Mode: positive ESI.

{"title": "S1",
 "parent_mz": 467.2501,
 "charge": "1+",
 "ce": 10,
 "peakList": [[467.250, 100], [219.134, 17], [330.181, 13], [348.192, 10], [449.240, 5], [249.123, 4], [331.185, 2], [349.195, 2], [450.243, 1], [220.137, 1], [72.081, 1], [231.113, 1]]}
Ion C22H35N4O7+, likely [M+H]+ of C22H34N4O7; structure open. Likely class: Polypeptides.
Ranked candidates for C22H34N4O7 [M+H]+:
  CC(C)C(NC(=O)C(NC(=O)C(N)Cc1ccccc1)C(C)O)C(=O)NC(C(=O)O)C(C)O (in silico), p=18%
  CC(C)C(NC(=O)C(Cc1ccccc1)NC(=O)C(N)C(C)O)C(=O)NC(C(=O)O)C(C)O (in silico), p=3%
  other, p=79%
Peak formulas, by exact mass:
  467.250: C22H35N4O7+ (precursor)
  449.240: C22H33N4O6+ (H2O lost)
  348.192: C18H26N3O4+
  330.181: C18H24N3O3+
  249.123: C13H17N2O3+
  219.134: C9H19N2O4+
  72.081: C4H10N+

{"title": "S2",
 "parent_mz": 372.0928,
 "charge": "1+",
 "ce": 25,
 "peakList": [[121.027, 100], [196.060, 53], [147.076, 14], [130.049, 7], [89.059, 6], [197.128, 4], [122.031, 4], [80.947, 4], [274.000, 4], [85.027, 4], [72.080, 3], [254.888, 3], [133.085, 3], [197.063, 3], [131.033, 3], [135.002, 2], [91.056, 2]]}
Ion C15H18NO10+, likely [M+H]+ of C15H17NO10; structure open.
Ranked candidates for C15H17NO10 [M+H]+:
  O=C(O)CNC(=O)c1ccccc1OC1OC(C(=O)O)C(O)C(O)C1O, p=18%
  O=C(O)CNC(=O)c1ccc(OC2OC(C(=O)O)C(O)C(O)C2O)cc1 (in silico), p=14%
  salicyluric beta-glucuronide, O=C(CNC(=O)c1ccccc1O)OC1OC(C(=O)O)C(O)C(O)C1O, p=11%
  O=C(O)CNC(=O)c1cccc(OC2OC(C(=O)O)C(O)C(O)C2O)c1, p=3%
  other, p=54%
Peak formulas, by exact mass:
  196.060: C9H10NO4+
  130.049: C5H8NO3+
  121.027: C7H5O2+

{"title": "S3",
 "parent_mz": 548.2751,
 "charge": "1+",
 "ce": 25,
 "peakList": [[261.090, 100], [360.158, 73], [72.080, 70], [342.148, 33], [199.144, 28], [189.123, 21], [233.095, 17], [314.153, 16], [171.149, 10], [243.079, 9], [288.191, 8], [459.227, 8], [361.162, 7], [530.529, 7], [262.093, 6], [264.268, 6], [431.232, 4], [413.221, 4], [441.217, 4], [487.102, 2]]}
Ion C23H42N5O8S+, likely [M+H]+ of C23H41N5O8S; structure open. Likely class: Carboxylic acids and derivatives.
Ranked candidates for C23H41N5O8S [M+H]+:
  CSCCC(NC(=O)C(N)CCC(=O)O)C(=O)NC(C(=O)NC(C(=O)NC(C)C(=O)O)C(C)C)C(C)C (in silico), p=11%
  other, p=89%
Peak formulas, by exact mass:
  459.227: C20H35N4O6S+ (C3H7NO2 lost)
  431.232: C19H35N4O5S+
  360.158: C15H26N3O5S+
  342.148: C15H24N3O4S+
  314.153: C14H24N3O3S+
  288.191: C13H26N3O4+
  264.268: C18H34N+
  261.090: C10H17N2O4S+
  243.079: C10H15N2O3S+
  199.144: C10H19N2O2+
  189.123: C8H17N2O3+
  171.149: C9H19N2O+
  72.080: C4H10N+

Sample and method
Organism listed for the study: Homo sapiens
Study: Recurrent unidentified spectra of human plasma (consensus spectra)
